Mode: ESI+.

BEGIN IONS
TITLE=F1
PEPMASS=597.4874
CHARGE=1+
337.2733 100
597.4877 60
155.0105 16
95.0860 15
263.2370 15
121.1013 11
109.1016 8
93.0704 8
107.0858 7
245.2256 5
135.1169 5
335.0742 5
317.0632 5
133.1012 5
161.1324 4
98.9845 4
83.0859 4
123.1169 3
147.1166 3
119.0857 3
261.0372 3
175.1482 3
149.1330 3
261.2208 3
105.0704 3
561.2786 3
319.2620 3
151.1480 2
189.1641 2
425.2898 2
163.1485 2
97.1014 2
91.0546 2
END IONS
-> Ion formula C37H66NaO4+; adduct and structure open. Another ion of the same compound would help confirm this. tR 7.2 min.

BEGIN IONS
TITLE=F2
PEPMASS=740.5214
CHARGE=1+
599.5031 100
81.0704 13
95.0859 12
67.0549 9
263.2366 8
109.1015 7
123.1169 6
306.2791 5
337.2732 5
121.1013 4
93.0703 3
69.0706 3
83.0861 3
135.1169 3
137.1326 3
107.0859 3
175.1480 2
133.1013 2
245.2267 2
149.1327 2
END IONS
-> PE 36:4, C41H74NO8P, [M+H]+; phosphatidylethanolamine by its class-specific fragments. Only the total of carbons and double bonds is known. tR 7.2 min.

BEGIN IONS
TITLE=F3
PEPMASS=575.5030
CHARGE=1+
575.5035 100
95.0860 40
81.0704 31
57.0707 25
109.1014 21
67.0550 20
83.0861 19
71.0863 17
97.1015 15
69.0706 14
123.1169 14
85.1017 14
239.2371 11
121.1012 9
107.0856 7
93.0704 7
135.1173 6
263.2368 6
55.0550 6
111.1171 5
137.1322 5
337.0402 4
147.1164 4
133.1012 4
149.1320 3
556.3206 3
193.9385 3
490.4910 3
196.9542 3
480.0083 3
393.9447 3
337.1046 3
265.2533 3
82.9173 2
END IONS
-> C37H67O4+; most likely C37H68O5 as [M+H-H2O]+. No structure assigned. Class: Glycerolipids. tR 7.2 min.

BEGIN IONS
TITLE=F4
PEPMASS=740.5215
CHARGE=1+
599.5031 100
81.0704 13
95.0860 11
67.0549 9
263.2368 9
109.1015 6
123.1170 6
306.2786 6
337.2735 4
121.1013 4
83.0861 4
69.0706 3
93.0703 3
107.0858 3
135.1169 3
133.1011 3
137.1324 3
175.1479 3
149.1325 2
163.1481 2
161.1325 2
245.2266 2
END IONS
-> Lipid: PE 36:4 (C41H74NO8P, [M+H]+). tR 7.2 min.

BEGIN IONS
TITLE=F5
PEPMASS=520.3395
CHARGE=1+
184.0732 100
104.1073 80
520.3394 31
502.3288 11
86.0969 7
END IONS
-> lysophosphatidylcholine; LPC 18:2; C26H50NO7P; [M+H]+. tR 7.2 min.

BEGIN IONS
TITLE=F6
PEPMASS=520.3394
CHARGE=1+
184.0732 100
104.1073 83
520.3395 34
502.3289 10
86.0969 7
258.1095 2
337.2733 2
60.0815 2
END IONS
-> Lipid: LPC 18:2 (C26H50NO7P, [M+H]+). The chain is known only by its carbons and double bonds. tR 7.2 min.

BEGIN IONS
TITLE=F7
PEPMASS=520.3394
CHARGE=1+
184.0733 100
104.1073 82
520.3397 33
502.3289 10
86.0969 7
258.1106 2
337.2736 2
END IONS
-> Fragments are those of a lysophosphatidylcholine. Mass fits LPC 18:2, C26H50NO7P, as [M+H]+. tR 7.2 min.

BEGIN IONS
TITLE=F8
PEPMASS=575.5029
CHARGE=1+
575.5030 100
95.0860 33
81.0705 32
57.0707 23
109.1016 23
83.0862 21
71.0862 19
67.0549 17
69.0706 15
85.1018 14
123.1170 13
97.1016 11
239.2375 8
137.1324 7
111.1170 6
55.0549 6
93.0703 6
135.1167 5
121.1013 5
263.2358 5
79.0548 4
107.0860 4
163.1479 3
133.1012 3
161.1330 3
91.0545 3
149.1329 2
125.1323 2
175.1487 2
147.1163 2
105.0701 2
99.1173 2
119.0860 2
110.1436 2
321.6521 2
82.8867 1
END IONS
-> C37H67O4+; most likely C37H68O5 as [M+H-H2O]+. No structure assigned. Class: Glycerolipids. tR 7.2 min.

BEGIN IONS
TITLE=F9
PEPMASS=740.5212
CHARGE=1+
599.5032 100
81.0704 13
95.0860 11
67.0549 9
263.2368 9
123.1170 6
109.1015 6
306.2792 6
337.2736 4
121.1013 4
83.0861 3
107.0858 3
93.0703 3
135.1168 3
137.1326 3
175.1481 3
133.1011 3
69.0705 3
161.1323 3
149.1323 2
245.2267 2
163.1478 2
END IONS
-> phosphatidylethanolamine; PE 36:4; C41H74NO8P; [M+H]+. tR 7.2 min.

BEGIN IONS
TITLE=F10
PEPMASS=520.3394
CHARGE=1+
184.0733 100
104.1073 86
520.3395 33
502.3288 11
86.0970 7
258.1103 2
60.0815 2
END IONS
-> Lipid: LPC 18:2 (C26H50NO7P, [M+H]+). The chain is known only by its carbons and double bonds. tR 7.2 min.

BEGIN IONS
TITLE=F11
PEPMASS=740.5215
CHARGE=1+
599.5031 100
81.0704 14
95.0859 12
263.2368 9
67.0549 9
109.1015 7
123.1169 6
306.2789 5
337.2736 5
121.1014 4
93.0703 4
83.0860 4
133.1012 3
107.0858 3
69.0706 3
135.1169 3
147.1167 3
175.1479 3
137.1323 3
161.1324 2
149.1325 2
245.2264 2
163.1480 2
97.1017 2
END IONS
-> Lipid: PE 36:4 (C41H74NO8P, [M+H]+). Sum composition; the individual chains are not resolved. tR 7.2 min.

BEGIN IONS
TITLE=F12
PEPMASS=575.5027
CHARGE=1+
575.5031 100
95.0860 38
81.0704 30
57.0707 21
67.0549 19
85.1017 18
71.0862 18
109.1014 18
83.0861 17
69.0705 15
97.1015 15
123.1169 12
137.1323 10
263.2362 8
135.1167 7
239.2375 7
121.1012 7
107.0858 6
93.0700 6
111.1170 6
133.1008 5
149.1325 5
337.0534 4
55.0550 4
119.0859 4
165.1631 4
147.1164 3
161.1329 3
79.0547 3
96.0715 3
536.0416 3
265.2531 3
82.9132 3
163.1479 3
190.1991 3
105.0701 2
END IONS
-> C37H67O4+; most likely C37H68O5 as [M+H-H2O]+. No structure assigned. tR 7.2 min.

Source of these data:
Organism: Genista tinctoria
Instrument: Orbitrap Fusion
Setting: botanical garden, adult live plants
Study: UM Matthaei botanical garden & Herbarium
